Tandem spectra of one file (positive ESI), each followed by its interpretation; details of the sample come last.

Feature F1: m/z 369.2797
81.070 = 181 (C6H9+) / 93.070 = 106 (C7H9+) / 95.086 = 269 (C7H11+) / 107.086 = 200 (C8H11+) / 109.101 = 195 (C8H13+) / 119.086 = 135 (C9H11+) / 121.101 = 180 / 123.117 = 90 (C9H15+) / 133.101 = 121 (C10H13+) / 135.117 = 133 (C10H15+) / 145.101 = 106 (C11H13+) / 147.117 = 133 (C11H15+) / 149.133 = 146 (C11H17+) / 159.117 = 138 (C12H15+) / 161.133 = 105 (C12H17+) / 163.148 = 109 (C12H19+) / 173.133 = 92 (C13H17+) / 185.133 = 100 (C14H17+) / 201.164 = 119 (C15H21+) / 203.180 = 97 (C15H23+) / 295.242 = 381 (C22H31+) / 369.279 = 999 (C25H37O2+ (precursor))
Interpretation: The ion is C25H37O2+. RT = 5.3 min

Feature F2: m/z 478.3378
60.045 = 694 (C2H6NO+) / 74.060 = 43 (C3H8NO+) / 81.070 = 53 (C6H9+) / 85.028 = 88 (C4H5O2+) / 95.086 = 59 (C7H11+) / 102.055 = 64 (C4H8NO2+) / 206.102 = 60 (C8H16NO5+) / 224.113 = 72 (C8H18NO6+) / 280.264 = 166 (C18H34NO+) / 298.274 = 178 (C18H36NO2+) / 316.285 = 999 (C18H38NO3+) / 317.288 = 104 / 358.296 = 56 (C20H40NO4+) / 460.327 = 46 (C24H46NO7+) / 478.338 = 511 (C24H48NO8+ (precursor))
Interpretation: The ion is C24H48NO8+. Class: Sphingolipids. RT = 5.3 min

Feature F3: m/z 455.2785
69.070 = 356 (C5H9+) / 71.086 = 283 (C5H11+) / 81.070 = 586 (C6H9+) / 83.086 = 290 (C6H11+) / 93.070 = 324 (C7H9+) / 95.086 = 507 (C7H11+) / 97.065 = 369 (C6H9O+) / 99.080 = 479 (C6H11O+) / 107.086 = 386 (C8H11+) / 109.065 = 303 (C7H9O+) / 109.101 = 622 (C8H13+) / 111.081 = 371 (C7H11O+) / 119.085 = 332 (C9H11+) / 121.101 = 324 / 123.117 = 372 (C9H15+) / 137.096 = 302 (C9H13O+) / 173.096 = 458 (C12H13O+) / 281.154 = 334 (C19H21O2+) / 283.169 = 404 (C19H23O2+) / 311.201 = 428 (C21H27O2+) / 419.258 = 602 (C28H35O3+) / 437.269 = 999 (C28H37O4+)
Interpretation: The ion is C28H39O5+. RT = 5.3 min

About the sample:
Sample origin: Alternaria
Mass spectrometer: Q Exactive
Method: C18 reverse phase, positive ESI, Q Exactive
Material: fungal culture extract
Time: 3 weeks
Extract: ethyl acetate
Dataset: Chemical and Genetic Fungal Diversity
Keywords: LCMS, ALTERNARIA
MassIVE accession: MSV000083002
